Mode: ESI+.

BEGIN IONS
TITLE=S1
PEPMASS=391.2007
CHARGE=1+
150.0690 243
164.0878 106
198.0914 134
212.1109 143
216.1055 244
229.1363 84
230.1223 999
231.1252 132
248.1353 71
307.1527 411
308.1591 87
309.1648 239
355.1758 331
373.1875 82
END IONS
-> Formula C22H25F3N2O ([M+H]+), rings plus double bonds: 10. No structure assigned. It comes off at 89 s.
Peaks: 373.1875 = C22H24F3N2+ (loss of H2O); 355.1758 = C22H23F2NO+•; 309.1648 = C21H22FO+ (loss of CH4F2N2); 307.1527 = C18H20F3N+•; 216.1055 = C13H13FN2+•; 212.1109 = C11H14F2N2+•; 198.0914 = C13H12NO+

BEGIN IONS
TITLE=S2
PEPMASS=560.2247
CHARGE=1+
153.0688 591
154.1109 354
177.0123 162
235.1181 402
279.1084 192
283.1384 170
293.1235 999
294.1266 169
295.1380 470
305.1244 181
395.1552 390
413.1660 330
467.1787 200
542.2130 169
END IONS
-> C26H29F3N7O4+ fits the precursor and fragments; [M+H]+ of C26H28F3N7O4. Structure not assigned. It comes off at 166 s.
Peaks: 542.2130 = C26H27F3N7O3+ (loss of H2O); 467.1787 = C24H22F3N6O+ (loss of C2H7NO3); 283.1384 = C10H18F3N4O2+; 279.1084 = C12H15N4O4+; 235.1181 = C11H15N4O2+

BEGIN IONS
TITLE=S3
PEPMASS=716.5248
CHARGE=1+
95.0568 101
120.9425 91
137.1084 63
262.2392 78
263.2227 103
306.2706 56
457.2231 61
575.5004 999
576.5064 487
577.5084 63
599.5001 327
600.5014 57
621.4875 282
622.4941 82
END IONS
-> [M+H]+ of PE 34:2, C39H74NO8P (rule-based lipid annotation). Sum composition; the individual chains are not resolved. It comes off at 419 s.
Peaks: 622.4941 = C37H69NO4P+ (loss of C2H6O4); 621.4875 = C34H70O7P+ (loss of C5H5NO); 575.5004 = C37H67O4+; 263.2227 = C14H31O4+

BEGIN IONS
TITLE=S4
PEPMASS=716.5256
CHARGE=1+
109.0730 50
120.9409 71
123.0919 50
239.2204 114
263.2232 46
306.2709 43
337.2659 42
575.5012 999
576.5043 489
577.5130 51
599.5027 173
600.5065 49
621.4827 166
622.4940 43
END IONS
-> phosphatidylethanolamine; PE 34:2; C39H74NO8P; [M+H]+. Sum composition; the individual chains are not resolved. It comes off at 420 s.
Peaks: 622.4940 = C37H69NO4P+ (loss of C2H6O4); 621.4827 = C34H70O7P+ (loss of C5H5NO); 575.5012 = C37H67O4+

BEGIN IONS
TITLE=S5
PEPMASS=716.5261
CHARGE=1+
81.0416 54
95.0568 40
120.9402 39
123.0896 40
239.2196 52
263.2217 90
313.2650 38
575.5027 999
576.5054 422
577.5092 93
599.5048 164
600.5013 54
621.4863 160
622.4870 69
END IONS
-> [M+H]+ of PE 34:2, C39H74NO8P (rule-based lipid annotation). It comes off at 421 s.
Peaks: 621.4863 = C34H70O7P+ (loss of C5H5NO); 600.5013 = C38H66NO4+; 575.5027 = C37H67O4+; 263.2217 = C14H31O4+

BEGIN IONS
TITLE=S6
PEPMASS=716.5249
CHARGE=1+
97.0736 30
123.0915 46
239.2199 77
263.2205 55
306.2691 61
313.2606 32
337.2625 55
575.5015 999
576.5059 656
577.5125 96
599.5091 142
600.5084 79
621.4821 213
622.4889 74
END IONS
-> Level 3: PE 34:2 | C39H74NO8P | [M+H]+. It comes off at 423 s.
Peaks: 621.4821 = C34H70O7P+ (loss of C5H5NO); 600.5084 = C35H71NO4P+; 575.5015 = C37H67O4+; 263.2205 = C14H31O4+

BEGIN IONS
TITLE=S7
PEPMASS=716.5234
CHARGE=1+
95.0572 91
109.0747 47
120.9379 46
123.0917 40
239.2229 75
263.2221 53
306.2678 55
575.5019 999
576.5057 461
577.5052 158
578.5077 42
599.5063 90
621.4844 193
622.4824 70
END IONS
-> [M+H]+ of PE 34:2, C39H74NO8P (rule-based lipid annotation). Only the total of carbons and double bonds is known. It comes off at 424 s.
Peaks: 622.4824 = C33H69NO7P+ (loss of C6H6O); 621.4844 = C34H70O7P+ (loss of C5H5NO); 575.5019 = C37H67O4+; 263.2221 = C14H31O4+

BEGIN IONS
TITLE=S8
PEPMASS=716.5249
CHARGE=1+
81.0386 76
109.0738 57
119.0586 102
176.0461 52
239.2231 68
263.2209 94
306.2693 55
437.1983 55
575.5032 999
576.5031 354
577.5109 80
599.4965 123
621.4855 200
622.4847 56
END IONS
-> Lipid: PE 34:2 (C39H74NO8P, [M+H]+). It comes off at 433 s.
Peaks: 621.4855 = C34H70O7P+ (loss of C5H5NO); 575.5032 = C37H67O4+; 263.2209 = C14H31O4+; 176.0461 = C6H11NO3P+

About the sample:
Source: Lactarius scrobiculatus
MS platform: impact HD
Setting: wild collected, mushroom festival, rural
Extract: methanol
Material: mushroom fruiting body tissue
Study: Mount Pisgah Mushrooms 2019 Samples
